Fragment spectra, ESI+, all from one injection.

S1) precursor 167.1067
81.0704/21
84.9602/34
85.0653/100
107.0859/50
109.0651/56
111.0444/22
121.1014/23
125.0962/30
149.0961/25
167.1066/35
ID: Composition C10H15O2+; not identified further. RT = 160 s.
Annotated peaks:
- 81.0704 C6H9+ (loss of C4H6O2)
- 85.0653 C5H9O+ (loss of C5H6O)
- 107.0859 C8H11+ (loss of C2H4O2)
- 109.0651 C7H9O+ (loss of C3H6O)
- 111.0444 C6H7O2+ (loss of C4H8)
- 125.0962 C8H13O+ (loss of C2H2O)
- 149.0961 C10H13O+ (loss of H2O)
- 167.1066 C10H15O2+ precursor

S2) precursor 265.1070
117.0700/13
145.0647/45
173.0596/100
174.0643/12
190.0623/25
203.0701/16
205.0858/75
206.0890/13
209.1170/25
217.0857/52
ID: Composition C14H17O5+; not identified further. RT = 161 s.
Annotated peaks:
- 117.0700 C9H9+
- 145.0647 C10H9O+
- 173.0596 C11H9O2+ (loss of C3H8O3)
- 190.0623 C11H10O3+•
- 203.0701 C12H11O3+ (loss of C2H6O2)
- 205.0858 C12H13O3+ (loss of C2H4O2)
- 209.1170 C12H17O3+ (loss of C2O2)
- 217.0857 C13H13O3+ (loss of CH4O2)

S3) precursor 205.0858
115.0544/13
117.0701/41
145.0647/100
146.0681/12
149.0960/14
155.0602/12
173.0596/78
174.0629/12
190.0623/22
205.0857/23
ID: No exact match. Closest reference: Sinapyl alcohol, COc1cc(C=CCO)cc(OC)c1O ([M+H-H2O]+ 193.0859), shifted by +12.0000 (+C). 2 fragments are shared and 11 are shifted. Ion formula C12H13O3+. The link is tentative. Possibly an in-source product of S2. RT = 161 s.
Annotated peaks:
- 115.0544 C9H7+ (loss of C3H6O3)
- 117.0701 C9H9+ (loss of C3H4O3)
- 145.0647 C10H9O+ (loss of C2H4O2)
- 173.0596 C11H9O2+ (loss of CH4O)
- 190.0623 C11H10O3+•
- 205.0857 C12H13O3+ precursor

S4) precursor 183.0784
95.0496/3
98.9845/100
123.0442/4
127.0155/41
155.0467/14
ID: Triethyl phosphate, CCOP(=O)(OCC)OCC; C6H15O4P, [M+H]+. No standard was run. RT = 167 s.
Annotated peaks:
- 98.9845 H4O4P+ (loss of C6H12)
- 127.0155 C2H8O4P+ (loss of C4H8)
- 155.0467 C4H12O4P+ (loss of C2H4)
Ranked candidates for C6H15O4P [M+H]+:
- Triethyl phosphate, CCOP(=O)(OCC)OCC, p=97%
- not listed, p=3%

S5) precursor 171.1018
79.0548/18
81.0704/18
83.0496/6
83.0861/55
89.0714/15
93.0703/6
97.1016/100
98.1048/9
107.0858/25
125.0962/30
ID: Composition C9H15O3+; not identified further. RT = 168 s.
Annotated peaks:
- 79.0548 C6H7+ (loss of C3H8O3)
- 81.0704 C6H9+ (loss of C3H6O3)
- 83.0496 C5H7O+ (loss of C4H8O2)
- 83.0861 C6H11+ (loss of C3H4O3)
- 93.0703 C7H9+ (loss of C2H6O3)
- 97.1016 C7H13+ (loss of C2H2O3)
- 107.0858 C8H11+ (loss of CH2O2 + H2O)
- 125.0962 C8H13O+ (loss of CH2O2)

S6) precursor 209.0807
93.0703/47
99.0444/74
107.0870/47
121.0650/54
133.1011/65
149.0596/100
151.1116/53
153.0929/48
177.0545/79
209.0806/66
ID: Composition C11H13O4+; not identified further. RT = 169 s.
Annotated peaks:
- 93.0703 C7H9+
- 99.0444 C5H7O2+
- 121.0650 C8H9O+ (loss of C3H4O3)
- 149.0596 C9H9O2+ (loss of C2H4O2)
- 177.0545 C10H9O3+ (loss of CH4O)
- 209.0806 C11H13O4+ precursor

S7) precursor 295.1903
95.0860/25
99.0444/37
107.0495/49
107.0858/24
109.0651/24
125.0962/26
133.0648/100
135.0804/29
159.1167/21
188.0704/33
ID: Ion C17H27O4+, likely [M+H]+ of C17H26O4; structure open. RT = 170 s.
Annotated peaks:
- 95.0860 C7H11+
- 99.0444 C5H7O2+
- 107.0495 C7H7O+
- 107.0858 C8H11+
- 109.0651 C7H9O+
- 125.0962 C8H13O+
- 133.0648 C9H9O+
- 135.0804 C9H11O+
- 159.1167 C12H15+

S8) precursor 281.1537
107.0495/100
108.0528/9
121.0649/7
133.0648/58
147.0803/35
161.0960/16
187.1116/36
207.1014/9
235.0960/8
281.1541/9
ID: Composition C19H21O2+; not identified further. RT = 170 s.
Annotated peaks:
- 107.0495 C7H7O+
- 121.0649 C8H9O+
- 133.0648 C9H9O+
- 147.0803 C10H11O+
- 161.0960 C11H13O+
- 187.1116 C13H15O+ (loss of C6H6O)
- 281.1541 C19H21O2+ precursor

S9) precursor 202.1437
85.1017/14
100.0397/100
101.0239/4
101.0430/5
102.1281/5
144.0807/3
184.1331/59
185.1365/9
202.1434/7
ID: Ion C10H20NO3+, likely [M+H]+ of C10H19NO3; structure open. RT = 171 s.
Annotated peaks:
- 85.1017 C6H13+
- 100.0397 C4H6NO2+
- 102.1281 C6H16N+
- 184.1331 C10H18NO2+ (loss of H2O)
- 202.1434 C10H20NO3+ precursor

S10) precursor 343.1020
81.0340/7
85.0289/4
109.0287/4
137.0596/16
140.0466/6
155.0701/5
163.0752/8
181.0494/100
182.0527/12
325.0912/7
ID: Composition C15H19O9+; not identified further. RT = 176 s.
Annotated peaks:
- 81.0340 C5H5O+
- 109.0287 C6H5O2+
- 137.0596 C8H9O2+
- 155.0701 C8H11O3+
- 163.0752 C10H11O2+
- 181.0494 C9H9O4+
- 325.0912 C15H17O8+ (loss of H2O)

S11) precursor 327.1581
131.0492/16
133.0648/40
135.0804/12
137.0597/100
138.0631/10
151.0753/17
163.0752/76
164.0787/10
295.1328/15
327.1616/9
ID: Composition C20H23O4+; not identified further. RT = 177 s.
Annotated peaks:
- 131.0492 C9H7O+
- 133.0648 C9H9O+
- 135.0804 C9H11O+
- 137.0597 C8H9O2+
- 151.0753 C9H11O2+
- 163.0752 C10H11O2+
- 295.1328 C19H19O3+ (loss of CH4O)
- 327.1616 C20H23O4+ precursor

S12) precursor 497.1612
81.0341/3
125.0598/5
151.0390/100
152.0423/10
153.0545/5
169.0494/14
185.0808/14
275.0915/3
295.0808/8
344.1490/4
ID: No annotation. RT = 179 s

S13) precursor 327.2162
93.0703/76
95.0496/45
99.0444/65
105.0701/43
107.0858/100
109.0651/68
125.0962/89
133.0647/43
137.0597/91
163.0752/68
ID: Ion C18H31O5+, likely [M+H]+ of C18H30O5; structure open. RT = 180 s.
Annotated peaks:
- 93.0703 C7H9+
- 95.0496 C6H7O+
- 99.0444 C5H7O2+
- 105.0701 C8H9+
- 107.0858 C8H11+
- 109.0651 C7H9O+
- 125.0962 C8H13O+
- 133.0647 C9H9O+
- 137.0597 C8H9O2+
- 163.0752 C10H11O2+

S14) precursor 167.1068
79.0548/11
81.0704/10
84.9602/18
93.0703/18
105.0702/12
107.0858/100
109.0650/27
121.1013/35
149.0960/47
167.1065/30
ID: Composition C10H15O2+; not identified further. RT = 182 s.
Annotated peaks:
- 79.0548 C6H7+ (loss of C4H8O2)
- 81.0704 C6H9+ (loss of C4H6O2)
- 93.0703 C7H9+ (loss of C3H6O2)
- 105.0702 C8H9+ (loss of C2H6O2)
- 107.0858 C8H11+ (loss of C2H4O2)
- 109.0650 C7H9O+ (loss of C3H6O)
- 149.0960 C10H13O+ (loss of H2O)
- 167.1065 C10H15O2+ precursor

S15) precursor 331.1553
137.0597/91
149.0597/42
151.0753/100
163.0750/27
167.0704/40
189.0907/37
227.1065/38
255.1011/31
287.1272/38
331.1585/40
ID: Ion C19H23O5+, likely [M+H]+ of C19H22O5; structure open. RT = 185 s.
Annotated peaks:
- 137.0597 C8H9O2+
- 149.0597 C9H9O2+
- 151.0753 C9H11O2+
- 163.0750 C10H11O2+
- 167.0704 C9H11O3+
- 189.0907 C12H13O2+
- 227.1065 C15H15O2+
- 255.1011 C16H15O3+ (loss of C3H8O2)
- 287.1272 C17H19O4+ (loss of C2H4O)

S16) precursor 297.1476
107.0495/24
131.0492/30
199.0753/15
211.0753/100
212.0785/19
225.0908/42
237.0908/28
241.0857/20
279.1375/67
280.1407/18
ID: Ion C19H21O3+, likely [M+H]+ of C19H20O3; structure open. RT = 187 s.
Annotated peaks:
- 107.0495 C7H7O+
- 131.0492 C9H7O+
- 199.0753 C13H11O2+ (loss of C6H10O)
- 211.0753 C14H11O2+ (loss of C5H10O)
- 225.0908 C15H13O2+ (loss of C4H8O)
- 237.0908 C16H13O2+ (loss of C3H8O)
- 241.0857 C15H13O3+ (loss of C4H8)
- 279.1375 C19H19O2+ (loss of H2O)
Ranked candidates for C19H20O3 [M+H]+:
- Acerogenin L, O=C1CCCCc2ccc(cc2)Oc2cc(ccc2O)CC1, p=6%
- Oc1ccc2cc1Oc1ccc(cc1)CCC(O)CCC=C2 (in silico), p=4%
- not listed, p=90%

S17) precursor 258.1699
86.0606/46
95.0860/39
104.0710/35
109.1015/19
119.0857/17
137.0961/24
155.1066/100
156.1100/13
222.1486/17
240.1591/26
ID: Ion C13H24NO4+, likely [M+H]+ of C13H23NO4; structure open. RT = 187 s.
Annotated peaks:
- 86.0606 C4H8NO+
- 95.0860 C7H11+
- 104.0710 C4H10NO2+
- 109.1015 C8H13+
- 119.0857 C9H11+
- 137.0961 C9H13O+
- 155.1066 C9H15O2+
- 222.1486 C13H20NO2+ (loss of 2 H2O)
- 240.1591 C13H22NO3+ (loss of H2O)

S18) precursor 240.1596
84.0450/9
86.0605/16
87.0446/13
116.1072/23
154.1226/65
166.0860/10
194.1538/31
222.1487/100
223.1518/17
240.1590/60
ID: Composition C13H22NO3+; not identified further. RT = 189 s.
Annotated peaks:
- 84.0450 C4H6NO+
- 86.0605 C4H8NO+
- 87.0446 C4H7O2+
- 116.1072 C6H14NO+
- 154.1226 C9H16NO+ (loss of C4H6O2)
- 166.0860 C9H12NO2+ (loss of C4H10O)
- 194.1538 C12H20NO+ (loss of CH2O2)
- 222.1487 C13H20NO2+ (loss of H2O)
- 240.1590 C13H22NO3+ precursor

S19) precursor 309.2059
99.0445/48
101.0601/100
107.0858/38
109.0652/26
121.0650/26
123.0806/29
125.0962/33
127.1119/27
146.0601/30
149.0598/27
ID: Composition C18H29O4+; not identified further. RT = 193 s.
Annotated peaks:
- 99.0445 C5H7O2+
- 101.0601 C5H9O2+
- 107.0858 C8H11+
- 109.0652 C7H9O+
- 121.0650 C8H9O+
- 123.0806 C8H11O+
- 125.0962 C8H13O+
- 127.1119 C8H15O+
- 149.0598 C9H9O2+

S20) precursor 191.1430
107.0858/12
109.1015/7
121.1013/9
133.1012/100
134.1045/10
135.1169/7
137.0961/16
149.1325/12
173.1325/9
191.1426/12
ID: Composition C13H19O+; not identified further. RT = 193 s.
Annotated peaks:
- 107.0858 C8H11+ (loss of C5H8O)
- 109.1015 C8H13+ (loss of C5H6O)
- 133.1012 C10H13+ (loss of C3H6O)
- 135.1169 C10H15+ (loss of C3H4O)
- 137.0961 C9H13O+ (loss of C4H6)
- 149.1325 C11H17+ (loss of C2H2O)
- 173.1325 C13H17+ (loss of H2O)
- 191.1426 C13H19O+ precursor

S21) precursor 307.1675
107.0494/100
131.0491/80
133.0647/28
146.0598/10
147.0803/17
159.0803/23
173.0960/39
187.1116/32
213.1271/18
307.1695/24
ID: Composition C21H23O2+; not identified further. RT = 196 s.
Annotated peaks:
- 107.0494 C7H7O+
- 131.0491 C9H7O+
- 133.0647 C9H9O+
- 147.0803 C10H11O+
- 159.0803 C11H11O+
- 173.0960 C12H13O+
- 187.1116 C13H15O+
- 213.1271 C15H17O+ (loss of C6H6O)
- 307.1695 C21H23O2+ precursor

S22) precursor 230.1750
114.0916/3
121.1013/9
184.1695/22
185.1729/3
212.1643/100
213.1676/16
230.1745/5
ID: Ion C12H24NO3+, likely [M+H]+ of C12H23NO3; structure open. Likely class: Fatty Acyls. RT = 197 s.
Annotated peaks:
- 184.1695 C11H22NO+ (loss of CH2O2)
- 212.1643 C12H22NO2+ (loss of H2O)
- 230.1745 C12H24NO3+ precursor
Ranked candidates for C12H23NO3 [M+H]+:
- 10-(dimethylamino)-10-oxodecanoic acid, CN(C)C(=O)CCCCCCCCC(=O)O (in silico), p=20%
- not listed, p=80%

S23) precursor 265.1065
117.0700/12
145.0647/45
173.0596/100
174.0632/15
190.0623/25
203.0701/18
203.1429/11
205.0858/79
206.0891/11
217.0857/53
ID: Composition C14H17O5+; not identified further. RT = 199 s.
Annotated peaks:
- 117.0700 C9H9+
- 145.0647 C10H9O+
- 173.0596 C11H9O2+ (loss of C3H8O3)
- 190.0623 C11H10O3+•
- 203.0701 C12H11O3+ (loss of C2H6O2)
- 205.0858 C12H13O3+ (loss of C2H4O2)
- 217.0857 C13H13O3+ (loss of CH4O2)

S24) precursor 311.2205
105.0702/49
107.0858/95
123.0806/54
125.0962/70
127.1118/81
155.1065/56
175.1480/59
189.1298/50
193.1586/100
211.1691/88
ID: Composition C18H31O4+; not identified further. RT = 199 s.
Annotated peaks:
- 105.0702 C8H9+
- 107.0858 C8H11+
- 123.0806 C8H11O+
- 125.0962 C8H13O+
- 127.1118 C8H15O+
- 155.1065 C9H15O2+
- 175.1480 C13H19+
- 193.1586 C13H21O+
- 211.1691 C13H23O2+

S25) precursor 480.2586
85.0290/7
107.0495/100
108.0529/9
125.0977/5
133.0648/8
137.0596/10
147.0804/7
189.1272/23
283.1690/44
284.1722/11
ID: [M+NH4]+ of C25H34O8. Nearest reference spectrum 2-[1,7-bis(4-hydroxyphenyl)heptan-3-yloxy]-6-(hydroxymethyl)oxane-3,4,5-triol, C1(O)C(OC(CCCCc2ccc(O)cc2)CCc2ccc(O)cc2)OC(CO)C(O)C1O; the fit is partial, so an isomer is as likely. RT = 204 s.
Annotated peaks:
- 85.0290 C4H5O2+
- 107.0495 C7H7O+
- 133.0648 C9H9O+
- 147.0804 C10H11O+
- 189.1272 C13H17O+
- 283.1690 C19H23O2+

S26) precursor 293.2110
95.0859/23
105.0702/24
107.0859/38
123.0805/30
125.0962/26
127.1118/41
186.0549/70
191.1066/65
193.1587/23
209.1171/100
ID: Composition C18H29O3+; not identified further. RT = 206 s.
Annotated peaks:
- 95.0859 C7H11+
- 105.0702 C8H9+
- 107.0859 C8H11+
- 123.0805 C8H11O+
- 125.0962 C8H13O+
- 127.1118 C8H15O+
- 191.1066 C12H15O2+
- 193.1587 C13H21O+
- 209.1171 C12H17O3+ (loss of C6H12)

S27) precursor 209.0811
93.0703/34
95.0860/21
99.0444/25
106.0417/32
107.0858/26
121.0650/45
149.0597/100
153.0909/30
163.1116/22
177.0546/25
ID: Composition C11H13O4+; not identified further. RT = 207 s.
Annotated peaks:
- 93.0703 C7H9+
- 95.0860 C7H11+
- 99.0444 C5H7O2+
- 106.0417 C7H6O+•
- 107.0858 C8H11+
- 121.0650 C8H9O+ (loss of C3H4O3)
- 149.0597 C9H9O2+ (loss of C2H4O2)
- 153.0909 C9H13O2+ (loss of C2O2)
- 177.0546 C10H9O3+ (loss of CH4O)

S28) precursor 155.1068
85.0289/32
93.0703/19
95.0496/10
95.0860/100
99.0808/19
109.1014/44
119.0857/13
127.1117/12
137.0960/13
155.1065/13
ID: Composition C9H15O2+; not identified further. RT = 209 s.
Annotated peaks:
- 85.0289 C4H5O2+ (loss of C5H10)
- 93.0703 C7H9+ (loss of C2H6O2)
- 95.0496 C6H7O+ (loss of C3H8O)
- 95.0860 C7H11+ (loss of C2H4O2)
- 99.0808 C6H11O+ (loss of C3H4O)
- 109.1014 C8H13+ (loss of CH2O2)
- 119.0857 C9H11+ (loss of 2 H2O)
- 127.1117 C8H15O+ (loss of CO)
- 137.0960 C9H13O+ (loss of H2O)
- 155.1065 C9H15O2+ precursor

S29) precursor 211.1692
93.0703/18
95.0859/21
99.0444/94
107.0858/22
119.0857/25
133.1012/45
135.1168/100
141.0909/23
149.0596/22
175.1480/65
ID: Ion C13H23O2+, likely [M+H]+ of C13H22O2; structure open. RT = 213 s.
Annotated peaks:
- 93.0703 C7H9+
- 95.0859 C7H11+
- 99.0444 C5H7O2+
- 107.0858 C8H11+
- 133.1012 C10H13+ (loss of C3H10O2)
- 135.1168 C10H15+ (loss of C3H8O2)
- 141.0909 C8H13O2+ (loss of C5H10)
- 175.1480 C13H19+ (loss of 2 H2O)

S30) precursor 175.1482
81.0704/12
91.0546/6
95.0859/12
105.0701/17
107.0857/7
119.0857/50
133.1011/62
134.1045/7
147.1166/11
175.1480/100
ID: Composition C13H19+; not identified further. RT = 213 s.
Annotated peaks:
- 81.0704 C6H9+ (loss of C7H10)
- 91.0546 C7H7+ (loss of C6H12)
- 95.0859 C7H11+ (loss of C6H8)
- 105.0701 C8H9+ (loss of C5H10)
- 107.0857 C8H11+ (loss of C5H8)
- 119.0857 C9H11+ (loss of C4H8)
- 133.1011 C10H13+ (loss of C3H6)
- 147.1166 C11H15+ (loss of C2H4)
- 175.1480 C13H19+ precursor

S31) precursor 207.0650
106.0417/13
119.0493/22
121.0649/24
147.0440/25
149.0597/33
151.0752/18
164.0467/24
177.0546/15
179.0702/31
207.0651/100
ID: Composition C11H11O4+; not identified further. RT = 228 s.
Annotated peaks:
- 106.0417 C7H6O+•
- 119.0493 C8H7O+ (loss of C3H4O3)
- 121.0649 C8H9O+ (loss of C3H2O3)
- 147.0440 C9H7O2+ (loss of C2H4O2)
- 149.0597 C9H9O2+ (loss of C2H2O2)
- 151.0752 C9H11O2+ (loss of C2O2)
- 164.0467 C9H8O3+•
- 177.0546 C10H9O3+ (loss of CH2O)
- 179.0702 C10H11O3+ (loss of CO)
- 207.0651 C11H11O4+ precursor

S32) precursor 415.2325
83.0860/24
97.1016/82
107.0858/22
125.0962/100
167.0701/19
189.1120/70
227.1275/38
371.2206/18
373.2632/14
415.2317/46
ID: Composition C21H35O8+; not identified further. RT = 237 s.
Annotated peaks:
- 83.0860 C6H11+
- 97.1016 C7H13+
- 107.0858 C8H11+
- 125.0962 C8H13O+
- 167.0701 C9H11O3+
- 189.1120 C9H17O4+
- 227.1275 C12H19O4+
- 415.2317 C21H35O8+ precursor

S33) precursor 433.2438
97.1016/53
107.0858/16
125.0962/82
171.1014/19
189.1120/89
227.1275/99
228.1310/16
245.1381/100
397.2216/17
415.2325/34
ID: Ion formula probably C21H37O9+. RT = 239 s.
Annotated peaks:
- 97.1016 C7H13+
- 107.0858 C8H11+
- 125.0962 C8H13O+
- 171.1014 C9H15O3+
- 189.1120 C9H17O4+
- 227.1275 C12H19O4+
- 245.1381 C12H21O5+
- 397.2216 C21H33O7+ (loss of 2 H2O)
- 415.2325 C21H35O8+ (loss of H2O)

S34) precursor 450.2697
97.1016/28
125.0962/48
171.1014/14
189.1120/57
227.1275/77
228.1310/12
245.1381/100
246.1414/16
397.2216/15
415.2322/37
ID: Ion formula probably C21H40NO9+. RT = 240 s.
Annotated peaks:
- 97.1016 C7H13+
- 125.0962 C8H13O+
- 171.1014 C9H15O3+
- 189.1120 C9H17O4+
- 227.1275 C12H19O4+
- 245.1381 C12H21O5+
- 397.2216 C21H33O7+ (loss of 2 H2O + NH3)
- 415.2322 C21H35O8+ (loss of H2O + NH3)

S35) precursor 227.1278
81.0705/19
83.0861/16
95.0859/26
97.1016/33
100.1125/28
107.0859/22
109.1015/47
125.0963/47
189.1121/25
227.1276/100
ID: Composition C12H19O4+; not identified further. Possibly formed in the source. RT = 241 s.
Annotated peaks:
- 81.0705 C6H9+
- 83.0861 C6H11+
- 95.0859 C7H11+
- 97.1016 C7H13+
- 107.0859 C8H11+
- 109.1015 C8H13+
- 125.0963 C8H13O+
- 189.1121 C9H17O4+ (loss of C3H2)
- 227.1276 C12H19O4+ precursor

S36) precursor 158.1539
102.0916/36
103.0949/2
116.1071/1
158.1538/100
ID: Ion C9H20NO+, likely [M+H]+ of C9H19NO; structure open. RT = 243 s.
Annotated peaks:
- 102.0916 C5H12NO+ (loss of C4H8)
- 158.1538 C9H20NO+ precursor
Ranked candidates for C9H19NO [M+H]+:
- N-(2-methylpropyl)pentanamide, CCCCC(=O)NCC(C)C, p=6%
- N,N-dibutylformamide, CCCCN(C=O)CCCC, p=3%
- 3-methyl-N-(2-methylpropyl)butanamide, CC(C)CNC(=O)CC(C)C, p=3%
- not listed, p=88%

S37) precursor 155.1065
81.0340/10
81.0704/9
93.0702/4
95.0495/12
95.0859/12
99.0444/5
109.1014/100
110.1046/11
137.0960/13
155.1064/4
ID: Composition C9H15O2+; not identified further. Possibly formed in the source. RT = 244 s.
Annotated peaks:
- 81.0340 C5H5O+ (loss of C4H10O)
- 81.0704 C6H9+ (loss of C3H6O2)
- 93.0702 C7H9+ (loss of C2H6O2)
- 95.0495 C6H7O+ (loss of C3H8O)
- 95.0859 C7H11+ (loss of C2H4O2)
- 99.0444 C5H7O2+ (loss of C4H8)
- 109.1014 C8H13+ (loss of CH2O2)
- 137.0960 C9H13O+ (loss of H2O)
- 155.1064 C9H15O2+ precursor

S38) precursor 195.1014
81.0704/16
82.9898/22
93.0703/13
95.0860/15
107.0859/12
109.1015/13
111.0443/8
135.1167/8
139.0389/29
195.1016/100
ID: Ion C11H15O3+, likely [M+H]+ of C11H14O3; structure open. RT = 252 s.
Annotated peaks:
- 81.0704 C6H9+
- 93.0703 C7H9+
- 95.0860 C7H11+
- 107.0859 C8H11+ (loss of C3H4O3)
- 109.1015 C8H13+ (loss of C3H2O3)
- 111.0443 C6H7O2+ (loss of C5H8O)
- 139.0389 C7H7O3+ (loss of C4H8)
- 195.1016 C11H15O3+ precursor

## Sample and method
Study organism: Bike
Instrument: Q Exactive
Study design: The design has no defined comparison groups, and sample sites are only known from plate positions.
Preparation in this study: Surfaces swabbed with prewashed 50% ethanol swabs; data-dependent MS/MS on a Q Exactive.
Extract: 50% ethanol swab
Material: swab of bike, helmet or lock surface
Setting: bike and helmet surfaces
Study: Wide MS Course Human Habitat Group 1
